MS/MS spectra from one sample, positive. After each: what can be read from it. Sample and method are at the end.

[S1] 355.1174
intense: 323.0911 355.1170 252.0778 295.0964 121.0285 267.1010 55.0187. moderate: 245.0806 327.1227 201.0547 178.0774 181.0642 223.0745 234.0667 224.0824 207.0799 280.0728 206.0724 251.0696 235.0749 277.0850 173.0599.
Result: Ion C20H19O6+, likely [M+H]+ of C20H18O6; structure open. Estimated probability 0.73. Collision energy 27.5.
Chance of each structure for C20H18O6 [M+H]+: COC1=C(c2ccc(O)cc2)C2(CO2)C(OC)(c2ccc(O)cc2)C1=O, p=7%; 3-Hydroxyterphenyllin, COc1cc(-c2ccc(O)cc2)c(OC)c(O)c1-c1ccc(O)c(O)c1, p=3%; something else, p=90%
Peaks: 55.0187: C3H3O+; 121.0285: C7H5O2+; 173.0599: C11H9O2+; 178.0774: C14H10+•; 181.0642: C13H9O+; 201.0547: C12H9O3+; 206.0724: C15H10O+•; 207.0799: C15H11O+; 224.0824: C15H12O2+•; 234.0667: C16H10O2+•; 235.0749: C16H11O2+; 245.0806: C14H13O4+; 251.0696: C16H11O3+; 252.0778: C16H12O3+•; 267.1010: C17H15O3+ loss of C3H4O3; 277.0850: C18H13O3+ loss of C2H6O3; 280.0728: C17H12O4+•; 295.0964: C18H15O4+ loss of C2H4O2; 323.0911: C19H15O5+ loss of CH4O; 327.1227: C19H19O5+ loss of CO; 355.1170: C20H19O6+ (precursor)

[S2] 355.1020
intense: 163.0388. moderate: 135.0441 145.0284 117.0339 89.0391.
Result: C16H18O9, seen as [M+H]+. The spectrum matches Chlorogenic Acid, O=C(C=Cc1ccc(O)c(O)c1)OC1CC(O)(C(=O)O)CC(O)C1O (MSI level 2). Could also be Cryptochlorogenic acid (O=C(C=Cc1ccc(O)c(O)c1)OC1C(O)CC(O)(C(=O)O)CC1O). Collision energy 27.5.
Peaks: 89.0391: C7H5+; 117.0339: C8H5O+; 135.0441: C8H7O2+; 145.0284: C9H5O2+; 163.0388: C9H7O3+

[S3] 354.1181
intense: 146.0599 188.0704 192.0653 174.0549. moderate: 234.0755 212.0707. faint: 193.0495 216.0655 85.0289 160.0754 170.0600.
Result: Ion C16H20NO8+, likely [M+H]+ of C16H19NO8; structure open. Estimated probability 0.99. Collision energy 27.5.
Chance of each structure for C16H19NO8 [M+H]+: O=C(O)CC1C(=O)N(C2OC(CO)C(O)C(O)C2O)c2ccccc21, p=8%; O=C1Nc2ccccc2C1CC(=O)C1(O)C(O)OC(CO)C(O)C1O, p=4%; O=C(O)Cc1[nH]c2ccccc2c1OC1C(O)OC(CO)C(O)C1O, p=3%; something else, p=85%
Peaks: 85.0289: C4H5O2+; 146.0599: C9H8NO+; 160.0754: C10H10NO+; 170.0600: C11H8NO+; 174.0549: C10H8NO2+; 188.0704: C11H10NO2+; 192.0653: C10H10NO3+; 193.0495: C10H9O4+; 212.0707: C13H10NO2+; 216.0655: C12H10NO3+; 234.0755: C12H12NO4+

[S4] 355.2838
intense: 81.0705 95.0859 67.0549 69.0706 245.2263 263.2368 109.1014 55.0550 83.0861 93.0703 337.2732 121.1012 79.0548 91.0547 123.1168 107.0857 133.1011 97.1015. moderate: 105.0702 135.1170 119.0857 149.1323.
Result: Tentative: MG 18:2 (C21H38O4, [M+H]+). Collision energy 27.5.
Peaks: 79.0548: C6H7+; 81.0705: C6H9+; 83.0861: C6H11+; 91.0547: C7H7+; 93.0703: C7H9+; 95.0859: C7H11+; 97.1015: C7H13+; 105.0702: C8H9+; 107.0857: C8H11+; 109.1014: C8H13+; 119.0857: C9H11+; 121.1012: C9H13+; 123.1168: C9H15+; 133.1011: C10H13+; 135.1170: C10H15+; 149.1323: C11H17+; 245.2263: C18H29+; 263.2368: C18H31O+ loss of C3H8O3; 337.2732: C21H37O3+ loss of H2O

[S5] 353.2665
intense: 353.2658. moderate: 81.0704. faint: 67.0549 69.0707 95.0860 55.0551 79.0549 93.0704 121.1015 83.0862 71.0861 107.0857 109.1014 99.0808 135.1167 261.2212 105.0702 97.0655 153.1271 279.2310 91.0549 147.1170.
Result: Level 3: C21H36O4 | [M+H]+ | MG 18:3 or isomer. Collision energy 27.5.
Peaks: 55.0551: C4H7+; 67.0549: C5H7+; 69.0707: C5H9+; 79.0549: C6H7+; 81.0704: C6H9+; 83.0862: C6H11+; 91.0549: C7H7+; 93.0704: C7H9+; 95.0860: C7H11+; 99.0808: C6H11O+; 105.0702: C8H9+; 107.0857: C8H11+; 109.1014: C8H13+; 121.1015: C9H13+; 135.1167: C10H15+; 147.1170: C11H15+; 261.2212: C18H29O+ loss of C3H8O3; 353.2658: C21H37O4+ (precursor)

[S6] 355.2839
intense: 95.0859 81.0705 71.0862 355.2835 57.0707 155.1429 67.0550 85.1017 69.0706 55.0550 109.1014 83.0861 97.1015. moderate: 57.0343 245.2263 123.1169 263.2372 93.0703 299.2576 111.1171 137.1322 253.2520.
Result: Composition C21H39O4+; not identified further. Estimated probability 1.00. Collision energy 27.5.
Peaks: 55.0550: C4H7+; 57.0343: C3H5O+; 57.0707: C4H9+; 67.0550: C5H7+; 69.0706: C5H9+; 71.0862: C5H11+; 81.0705: C6H9+; 83.0861: C6H11+; 85.1017: C6H13+; 93.0703: C7H9+; 95.0859: C7H11+; 97.1015: C7H13+; 109.1014: C8H13+; 111.1171: C8H15+; 123.1169: C9H15+; 137.1322: C10H17+; 155.1429: C10H19O+; 245.2263: C18H29+; 253.2520: C17H33O+; 263.2372: C18H31O+ loss of C3H8O3; 299.2576: C18H35O3+ loss of C3H4O; 355.2835: C21H39O4+ (precursor)

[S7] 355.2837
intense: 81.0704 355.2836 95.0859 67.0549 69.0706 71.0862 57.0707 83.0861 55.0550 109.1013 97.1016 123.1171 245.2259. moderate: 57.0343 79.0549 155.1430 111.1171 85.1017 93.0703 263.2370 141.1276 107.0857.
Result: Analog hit: MG 18:1 | [M+H-H2O]+ | delta +15.9949 | +O. That gives C21H39O4+. Likely change: an extra oxygen (hydroxylated or oxidized form). Treat the relationship as a lead only. Collision energy 27.5.
Peaks: 55.0550: C4H7+; 57.0343: C3H5O+; 57.0707: C4H9+; 67.0549: C5H7+; 69.0706: C5H9+; 71.0862: C5H11+; 79.0549: C6H7+; 81.0704: C6H9+; 83.0861: C6H11+; 85.1017: C6H13+; 93.0703: C7H9+; 95.0859: C7H11+; 97.1016: C7H13+; 107.0857: C8H11+; 109.1013: C8H13+; 111.1171: C8H15+; 123.1171: C9H15+; 263.2370: C18H31O+ loss of C3H8O3; 355.2836: C21H39O4+ (precursor)

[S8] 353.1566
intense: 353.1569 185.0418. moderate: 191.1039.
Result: Ion C16H26NaO7+, likely [M+Na]+ of C16H26O7; structure open. Estimated probability 0.99. Collision energy 27.5.
Peaks: 185.0418: C6H10NaO5+; 191.1039: C10H16NaO2+; 353.1569: C16H26NaO7+ (precursor)

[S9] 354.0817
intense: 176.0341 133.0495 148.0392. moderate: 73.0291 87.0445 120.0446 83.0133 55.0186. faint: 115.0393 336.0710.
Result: Ion C15H16NO9+, likely [M+H]+ of C15H15NO9; structure open. Estimated probability 0.94. Collision energy 27.5.
Peaks: 55.0186: C3H3O+; 73.0291: C3H5O2+; 83.0133: C4H3O2+; 87.0445: C4H7O2+; 115.0393: C5H7O3+; 120.0446: C7H6NO+; 133.0495: C5H9O4+; 148.0392: C8H6NO2+; 176.0341: C9H6NO3+; 336.0710: C15H14NO8+ loss of H2O

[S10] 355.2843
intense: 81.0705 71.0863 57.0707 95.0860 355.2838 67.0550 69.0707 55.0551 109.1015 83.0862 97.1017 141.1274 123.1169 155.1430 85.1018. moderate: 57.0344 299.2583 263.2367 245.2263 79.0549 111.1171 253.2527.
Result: Composition C21H39O4+; not identified further. Estimated probability 1.00. Collision energy 27.5.
Peaks: 55.0551: C4H7+; 57.0344: C3H5O+; 57.0707: C4H9+; 67.0550: C5H7+; 69.0707: C5H9+; 71.0863: C5H11+; 79.0549: C6H7+; 81.0705: C6H9+; 83.0862: C6H11+; 85.1018: C6H13+; 95.0860: C7H11+; 97.1017: C7H13+; 109.1015: C8H13+; 111.1171: C8H15+; 123.1169: C9H15+; 141.1274: C9H17O+; 155.1430: C10H19O+; 245.2263: C18H29+; 253.2527: C17H33O+; 263.2367: C18H31O+ loss of C3H8O3; 299.2583: C18H35O3+ loss of C3H4O; 355.2838: C21H39O4+ (precursor)

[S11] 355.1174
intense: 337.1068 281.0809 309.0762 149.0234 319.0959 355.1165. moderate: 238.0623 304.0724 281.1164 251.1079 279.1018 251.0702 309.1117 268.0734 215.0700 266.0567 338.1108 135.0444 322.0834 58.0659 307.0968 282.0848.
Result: Composition C20H19O6+; not identified further. Estimated probability 1.00. Collision energy 27.5.
Peaks: 135.0444: C8H7O2+; 149.0234: C8H5O3+; 215.0700: C13H11O3+; 238.0623: C15H10O3+•; 251.0702: C16H11O3+; 251.1079: C17H15O2+; 279.1018: C18H15O3+ loss of C2H4O3; 281.0809: C17H13O4+ loss of C3H6O2; 281.1164: C18H17O3+ loss of C2H2O3; 304.0724: C19H12O4+•; 307.0968: C19H15O4+ loss of CH4O2; 309.0762: C18H13O5+ loss of C2H6O; 309.1117: C19H17O4+ loss of CH2O2; 319.0959: C20H15O4+ loss of 2 H2O; 337.1068: C20H17O5+ loss of H2O; 355.1165: C20H19O6+ (precursor)

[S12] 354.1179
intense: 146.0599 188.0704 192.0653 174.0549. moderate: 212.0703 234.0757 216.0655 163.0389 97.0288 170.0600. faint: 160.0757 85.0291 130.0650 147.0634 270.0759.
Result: Ion C16H20NO8+, likely [M+H]+ of C16H19NO8; structure open. Estimated probability 0.99. Collision energy 27.5.
Chance of each structure for C16H19NO8 [M+H]+: O=C(O)CC1C(=O)N(C2OC(CO)C(O)C(O)C2O)c2ccccc21, p=8%; O=C1Nc2ccccc2C1CC(=O)C1(O)C(O)OC(CO)C(O)C1O, p=4%; O=C(O)Cc1[nH]c2ccccc2c1OC1C(O)OC(CO)C(O)C1O, p=3%; something else, p=85%
Peaks: 85.0291: C4H5O2+; 97.0288: C5H5O2+; 130.0650: C9H8N+; 146.0599: C9H8NO+; 160.0757: C10H10NO+; 163.0389: C9H7O3+; 170.0600: C11H8NO+; 174.0549: C10H8NO2+; 188.0704: C11H10NO2+; 192.0653: C10H10NO3+; 212.0703: C13H10NO2+; 216.0655: C12H10NO3+; 234.0757: C12H12NO4+; 270.0759: C15H12NO4+ loss of CH8O4

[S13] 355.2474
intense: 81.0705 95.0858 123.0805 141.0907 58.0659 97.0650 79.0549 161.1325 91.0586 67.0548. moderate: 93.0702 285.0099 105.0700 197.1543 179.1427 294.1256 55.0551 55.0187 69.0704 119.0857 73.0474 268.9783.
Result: Composition C20H35O5+; not identified further. Estimated probability 1.00. Collision energy 27.5.
Peaks: 55.0187: C3H3O+; 55.0551: C4H7+; 67.0548: C5H7+; 69.0704: C5H9+; 79.0549: C6H7+; 81.0705: C6H9+; 93.0702: C7H9+; 95.0858: C7H11+; 97.0650: C6H9O+; 105.0700: C8H9+; 119.0857: C9H11+; 123.0805: C8H11O+; 141.0907: C8H13O2+; 161.1325: C12H17+; 179.1427: C12H19O+; 197.1543: C12H21O2+

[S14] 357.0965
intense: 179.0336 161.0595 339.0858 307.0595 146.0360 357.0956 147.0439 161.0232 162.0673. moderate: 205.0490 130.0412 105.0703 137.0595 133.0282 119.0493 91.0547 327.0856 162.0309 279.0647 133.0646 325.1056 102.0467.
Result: Ion C19H17O7+, likely [M+H]+ of C19H16O7; structure open. Estimated probability 0.97. Collision energy 27.5.
Peaks: 91.0547: C7H7+; 105.0703: C8H9+; 119.0493: C8H7O+; 130.0412: C9H6O+•; 133.0282: C8H5O2+; 133.0646: C9H9O+; 137.0595: C8H9O2+; 146.0360: C9H6O2+•; 147.0439: C9H7O2+; 161.0232: C9H5O3+; 161.0595: C10H9O2+; 162.0673: C10H10O2+•; 179.0336: C9H7O4+; 205.0490: C11H9O4+; 279.0647: C17H11O4+ loss of C2H6O3; 307.0595: C18H11O5+ loss of CH6O2; 327.0856: C18H15O6+ loss of CH2O; 339.0858: C19H15O6+ loss of H2O; 357.0956: C19H17O7+ (precursor)

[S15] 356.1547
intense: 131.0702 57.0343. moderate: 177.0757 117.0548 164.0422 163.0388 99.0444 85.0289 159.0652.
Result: Ion C13H26NO10+, likely [M+NH4]+ of C13H22O10; structure open. Estimated probability 0.98. Collision energy 27.5.
Peaks: 57.0343: C3H5O+; 85.0289: C4H5O2+; 99.0444: C5H7O2+; 117.0548: C5H9O3+; 131.0702: C6H11O3+; 159.0652: C7H11O4+; 163.0388: C9H7O3+; 177.0757: C7H13O5+

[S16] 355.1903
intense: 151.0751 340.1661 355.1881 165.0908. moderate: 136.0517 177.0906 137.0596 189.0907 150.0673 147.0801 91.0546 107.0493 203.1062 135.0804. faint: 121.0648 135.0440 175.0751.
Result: Composition C22H27O4+; not identified further. Estimated probability 0.99. Collision energy 27.5.
Peaks: 91.0546: C7H7+; 107.0493: C7H7O+; 121.0648: C8H9O+; 135.0440: C8H7O2+; 135.0804: C9H11O+; 136.0517: C8H8O2+•; 137.0596: C8H9O2+; 147.0801: C10H11O+; 151.0751: C9H11O2+; 165.0908: C10H13O2+; 175.0751: C11H11O2+; 177.0906: C11H13O2+; 189.0907: C12H13O2+; 203.1062: C13H15O2+; 340.1661: C21H24O4+•; 355.1881: C22H27O4+ (precursor)

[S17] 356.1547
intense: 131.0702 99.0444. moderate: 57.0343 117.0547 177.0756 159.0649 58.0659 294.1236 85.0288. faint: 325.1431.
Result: Ion C13H26NO10+, likely [M+NH4]+ of C13H22O10; structure open. Estimated probability 0.97. Collision energy 27.5.
Peaks: 57.0343: C3H5O+; 85.0288: C4H5O2+; 99.0444: C5H7O2+; 117.0547: C5H9O3+; 131.0702: C6H11O3+; 159.0649: C7H11O4+; 177.0756: C7H13O5+

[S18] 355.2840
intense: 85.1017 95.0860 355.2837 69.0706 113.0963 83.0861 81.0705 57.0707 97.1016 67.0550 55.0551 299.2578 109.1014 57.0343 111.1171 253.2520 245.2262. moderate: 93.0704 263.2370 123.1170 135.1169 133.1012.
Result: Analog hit: MG 18:1 | [M+H-H2O]+ | delta +15.9949 | +O. Ion formula C21H39O4+. Suggests an extra oxygen (hydroxylated or oxidized form). The link is tentative. Collision energy 27.5.
Peaks: 55.0551: C4H7+; 57.0343: C3H5O+; 57.0707: C4H9+; 67.0550: C5H7+; 69.0706: C5H9+; 81.0705: C6H9+; 83.0861: C6H11+; 85.1017: C6H13+; 93.0704: C7H9+; 95.0860: C7H11+; 97.1016: C7H13+; 109.1014: C8H13+; 111.1171: C8H15+; 113.0963: C7H13O+; 123.1170: C9H15+; 133.1012: C10H13+; 135.1169: C10H15+; 263.2370: C18H31O+ loss of C3H8O3; 355.2837: C21H39O4+ (precursor)

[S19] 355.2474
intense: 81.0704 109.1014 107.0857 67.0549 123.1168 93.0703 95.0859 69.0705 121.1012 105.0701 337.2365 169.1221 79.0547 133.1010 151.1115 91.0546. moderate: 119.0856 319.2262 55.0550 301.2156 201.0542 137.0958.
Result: C20H35O5+ fits the precursor and fragments; [M+H]+ of C20H34O5. Structure not assigned. Collision energy 27.5.
Peaks: 55.0550: C4H7+; 67.0549: C5H7+; 69.0705: C5H9+; 79.0547: C6H7+; 81.0704: C6H9+; 91.0546: C7H7+; 93.0703: C7H9+; 95.0859: C7H11+; 105.0701: C8H9+; 107.0857: C8H11+; 109.1014: C8H13+; 119.0856: C9H11+; 121.1012: C9H13+; 123.1168: C9H15+; 133.1010: C10H13+; 137.0958: C9H13O+; 151.1115: C10H15O+; 169.1221: C10H17O2+; 301.2156: C20H29O2+ loss of 3 H2O; 319.2262: C20H31O3+ loss of 2 H2O; 337.2365: C20H33O4+ loss of H2O

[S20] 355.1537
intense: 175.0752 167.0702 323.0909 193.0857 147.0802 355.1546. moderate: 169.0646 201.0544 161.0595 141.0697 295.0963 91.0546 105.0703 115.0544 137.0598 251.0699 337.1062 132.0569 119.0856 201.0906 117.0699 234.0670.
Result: Composition C21H23O5+; not identified further. Estimated probability 0.99. Collision energy 27.5.
Peaks: 91.0546: C7H7+; 105.0703: C8H9+; 115.0544: C9H7+; 117.0699: C9H9+; 119.0856: C9H11+; 137.0598: C8H9O2+; 141.0697: C11H9+; 147.0802: C10H11O+; 161.0595: C10H9O2+; 167.0702: C9H11O3+; 169.0646: C12H9O+; 175.0752: C11H11O2+; 193.0857: C11H13O3+; 201.0544: C12H9O3+; 201.0906: C13H13O2+; 251.0699: C16H11O3+; 295.0963: C18H15O4+ loss of C3H8O; 355.1546: C21H23O5+ (precursor)

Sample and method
Organism listed for the study: Clematis chinensis
MS platform: Q Exactive
Dataset: Reference metabolome of Clematis chinensis, several tissues, redundant spectra removed
